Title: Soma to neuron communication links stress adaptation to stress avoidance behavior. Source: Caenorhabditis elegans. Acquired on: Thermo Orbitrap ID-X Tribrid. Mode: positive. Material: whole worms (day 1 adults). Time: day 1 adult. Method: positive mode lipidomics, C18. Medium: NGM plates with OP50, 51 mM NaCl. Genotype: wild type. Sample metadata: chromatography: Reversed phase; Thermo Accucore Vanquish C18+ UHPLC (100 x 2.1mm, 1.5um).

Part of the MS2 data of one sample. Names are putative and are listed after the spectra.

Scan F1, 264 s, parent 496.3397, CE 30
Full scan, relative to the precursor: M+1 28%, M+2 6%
58.0018|5%
59.0603|5%
62.0599|10% = C2H8NO+
88.1123|9% = C5H14N+
89.0595|19%
102.1274|6% = C6H16N+
133.0862|18%
283.1753|15%
324.3254|9% = C21H42NO+ (loss of C3H9O6P)
355.3205|100% = C22H43O3+ (loss of C2H8NO4P)
Scan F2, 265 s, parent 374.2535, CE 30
88.1122|100% = C5H14N+
97.0648|39% = C6H9O+
102.1290|37%
109.0647|40% = C7H9O+
304.0709|39%
Scan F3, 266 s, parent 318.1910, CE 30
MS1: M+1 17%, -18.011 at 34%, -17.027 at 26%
95.0852|22% = C7H11+
97.0646|78% = C6H9O+
99.0438|100% = C5H7O2+
101.0595|47% = C5H9O2+
111.0801|19% = C7H11O+
113.0594|50% = C6H9O2+
115.0751|53% = C6H11O2+
123.0799|35% = C8H11O+ (loss of C7H17NO5)
137.0961|17% = C9H13O+ (loss of C6H15NO5)
157.0857|47% = C8H13O3+ (loss of C7H15NO3)
Scan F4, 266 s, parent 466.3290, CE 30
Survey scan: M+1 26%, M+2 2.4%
142.0256|2%
155.0106|5% = C3H8O5P+
294.2715|3%
294.3152|100% = C20H40N+ (loss of C3H9O6P)
295.3190|4%
312.3260|36% = C20H42NO+ (loss of C3H7O5P)
312.3702|2%
392.2921|11% = C20H43NO4P+ (loss of C3H6O2)
448.3186|20% = C23H47NO5P+ (loss of H2O)
466.3288|25% = C23H49NO6P+ (precursor)
Scan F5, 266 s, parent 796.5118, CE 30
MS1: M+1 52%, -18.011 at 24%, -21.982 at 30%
86.0962|3%
100.9274|1%
104.1065|2%
124.9996|2%
179.0890|2%
184.0731|100% = C5H15NO4P+
185.0763|2%
443.1996|1%
645.6381|1%
796.5009|3%
Scan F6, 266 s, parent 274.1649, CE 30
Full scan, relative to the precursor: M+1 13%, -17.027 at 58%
193.1234|92%
211.1325|40% = C12H19O3+ (loss of CH5NO2)
221.1164|58% = C13H17O3+ (loss of 2 H2O + NH3)
239.1274|100% = C13H19O4+ (loss of H2O + NH3)
Scan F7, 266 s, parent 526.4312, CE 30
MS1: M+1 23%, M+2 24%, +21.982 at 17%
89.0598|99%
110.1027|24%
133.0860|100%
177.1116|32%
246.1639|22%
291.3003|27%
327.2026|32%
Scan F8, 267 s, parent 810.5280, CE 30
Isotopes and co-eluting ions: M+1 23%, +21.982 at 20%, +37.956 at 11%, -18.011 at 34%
86.0964|6% = C5H12N+
124.9996|2%
184.0732|100% = C5H15NO4P+
311.1655|2%
669.4741|4%
Scan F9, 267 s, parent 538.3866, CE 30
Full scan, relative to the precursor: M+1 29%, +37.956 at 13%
88.1121|10% = C5H14N+
104.1067|76% = C5H14NO+
123.1175|4% = C9H15+
184.0732|100% = C5H15NO4P+
355.3159|5%
520.3752|11% = C27H55NO6P+ (loss of H2O)
538.3867|28% = C27H57NO7P+ (precursor)
Scan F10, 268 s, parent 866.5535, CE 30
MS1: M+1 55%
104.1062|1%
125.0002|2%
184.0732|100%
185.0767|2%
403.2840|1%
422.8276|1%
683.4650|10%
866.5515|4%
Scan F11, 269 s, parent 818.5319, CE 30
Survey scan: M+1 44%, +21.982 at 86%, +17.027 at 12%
86.0961|4% = C5H12N+
104.1068|1%
124.9993|2%
184.0732|100% = C5H15NO4P+
185.0771|2%
818.5333|1% = C46H77NO9P+ (precursor)
Scan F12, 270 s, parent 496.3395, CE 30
89.0596|38%
99.0439|13% = C5H7O2+
133.0858|39%
211.1196|14% = C11H17NO3+•
283.1756|22%
296.1471|14%
355.3206|100% = C22H43O3+ (loss of C2H8NO4P)

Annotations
F1 (496.3397): LPE 19:0, C24H50NO7P, [M+H]+; lysophosphatidylethanolamine by its class-specific fragments.
F2 (374.2535): The ion is C19H36NO6+.
F3 (318.1910): The ion is C15H28NO6+.
F4 (466.3290): Likely formula C23H48NO6P ([M+H]+, ion C23H49NO6P+).
F5 (796.5118): The ion is C43H75NO10P+.
Candidates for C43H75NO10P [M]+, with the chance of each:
- CCCc1cc(C)c(CCCCCCCCC(=O)OCC(COP(=O)(O)OCC[N+](C)(C)C)OC(=O)CCCCCCCCc2oc(CCC)c(C)c2C)o1 (in silico) 0.06
- CCCc1cc(C)c(CCCCCCCCC(=O)OC(COC(=O)CCCCCCCCc2oc(CCC)c(C)c2C)COP(=O)(O)OCC[N+](C)(C)C)o1 (in silico) 0.05
- none of these 0.89
F6 (274.1649): Likely formula C13H20O5 ([M+NH4]+, ion C13H24NO5+).
F7 (526.4312): Likely formula C27H56O8 ([M+NH4]+, ion C27H60NO8+).
Candidates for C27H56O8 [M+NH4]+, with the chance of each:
- CCCCCCCCCCCCCOCCOCCOCCOCCOCCOCCOCCO 0.19
- CCCCCCCCCCCC(C)OCCOCCOCCOCCOCCOCCOCCO (in silico) 0.10
- none of these 0.71
F8 (810.5280): The ion is C44H77NO10P+.
Candidates, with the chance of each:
- CCCCCC=CCC1C(=CC2OC2CCCC(=O)OC(COC(=O)CCCCCCCCCCCCCCC)COP(=O)([O-])OCC[N+](C)(C)C)C(=O)CC1O as [M+H-H2O]+ 0.08
- CCCCCC=CCC1C=CC(=O)C1=CC1OC1CCCC(=O)OC(COC(=O)CCCCCCCCCCCCCCC)COP(=O)([O-])OCC[N+](C)(C)C as [M+H]+ 0.05
- none of these 0.87
F9 (538.3866): LPC 19:0, C27H56NO7P, [M+H]+; lysophosphatidylcholine by its class-specific fragments.
F10 (866.5535): No annotation.
F11 (818.5319): Lipid PC 38:8;O (C46H76NO9P, [M+H]+); chains and positions are not fixed.
F12 (496.3395): The ion is C24H51NO7P+. Class: Glycerophospholipids.
